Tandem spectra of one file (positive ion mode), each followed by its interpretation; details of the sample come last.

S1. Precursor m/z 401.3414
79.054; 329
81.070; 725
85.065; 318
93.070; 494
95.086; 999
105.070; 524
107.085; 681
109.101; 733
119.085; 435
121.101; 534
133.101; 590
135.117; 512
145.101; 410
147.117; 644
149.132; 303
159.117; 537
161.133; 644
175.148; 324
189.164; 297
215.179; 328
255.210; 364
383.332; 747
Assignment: The ion is C27H45O2+. Likely class: Steroids and steroid derivatives. tR 3.6 min.
Annotated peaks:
- 79.054: C6H7+
- 81.070: C6H9+
- 85.065: C5H9O+
- 93.070: C7H9+
- 95.086: C7H11+
- 105.070: C8H9+
- 107.085: C8H11+
- 109.101: C8H13+
- 119.085: C9H11+
- 121.101: C9H13+
- 133.101: C10H13+
- 135.117: C10H15+
- 145.101: C11H13+
- 147.117: C11H15+
- 149.132: C11H17+
- 159.117: C12H15+
- 161.133: C12H17+
- 175.148: C13H19+
- 189.164: C14H21+
- 215.179: C16H23+
- 255.210: C19H27+
- 383.332: C27H43O+
Ranked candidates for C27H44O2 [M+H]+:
- 0.04 CC(CCCC1(O)CC1)C1CCC2C3CC=C4CC(O)CCC4(C)C3CCC12C
- 0.04 CC(CO)CC=CC(C)C1CCC2C3CC=C4CC(O)CCC4(C)C3CCC12C (in silico)
- 0.03 Calcidiol, C=C1CCC(O)CC1=CC=C1CCCC2(C)C1CCC2C(C)CCCC(C)(C)O
- 0.89 something else

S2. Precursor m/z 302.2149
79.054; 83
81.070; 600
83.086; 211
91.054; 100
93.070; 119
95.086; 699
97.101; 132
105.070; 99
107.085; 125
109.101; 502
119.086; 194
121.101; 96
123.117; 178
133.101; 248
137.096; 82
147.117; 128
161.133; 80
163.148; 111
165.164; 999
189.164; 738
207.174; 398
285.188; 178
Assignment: Best ion formula, uncertain: C16H32NO2S+. tR 3.6 min.
Annotated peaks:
- 79.054: C6H7+
- 81.070: C6H9+
- 83.086: C6H11+
- 91.054: C7H7+
- 93.070: C7H9+
- 95.086: C7H11+
- 97.101: C7H13+
- 105.070: C8H9+
- 107.085: C8H11+
- 109.101: C8H13+
- 119.086: C9H11+
- 121.101: C9H13+
- 123.117: C9H15+
- 133.101: C10H13+
- 137.096: C9H13O+
- 147.117: C11H15+
- 161.133: C12H17+
- 163.148: C12H19+
- 165.164: C12H21+
- 189.164: C14H21+
- 207.174: C14H23O+
- 285.188: C16H29O2S+

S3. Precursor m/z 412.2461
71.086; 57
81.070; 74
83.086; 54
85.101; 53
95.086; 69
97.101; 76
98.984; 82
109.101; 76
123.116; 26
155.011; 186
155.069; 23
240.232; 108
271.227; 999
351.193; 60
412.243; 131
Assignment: LPE 13:0, C18H38NO7P, [M+H]+; lysophosphatidylethanolamine by its class-specific fragments. tR 3.6 min.
Annotated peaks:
- 71.086: C5H11+
- 81.070: C6H9+
- 83.086: C6H11+
- 85.101: C6H13+
- 95.086: C7H11+
- 97.101: C7H13+
- 98.984: H4O4P+
- 109.101: C8H13+
- 155.011: C3H8O5P+
- 240.232: C15H30NO+
- 271.227: C16H31O3+
- 351.193: C16H32O6P+
- 412.243: C18H39NO7P+ (precursor)

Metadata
Listed for the study as a whole: Homo sapiens, Solanum lycopersicum
Acquired on: Q Exactive
Preparation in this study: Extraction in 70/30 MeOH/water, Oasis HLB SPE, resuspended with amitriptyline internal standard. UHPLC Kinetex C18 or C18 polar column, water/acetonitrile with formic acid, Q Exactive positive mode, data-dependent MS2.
Material: mixture of extracts
Group: mixture percent fecal 1_fecal 2_tomato_serum: 0_25_0_75
Extract: 70/30 methanol/water, SPE
Method: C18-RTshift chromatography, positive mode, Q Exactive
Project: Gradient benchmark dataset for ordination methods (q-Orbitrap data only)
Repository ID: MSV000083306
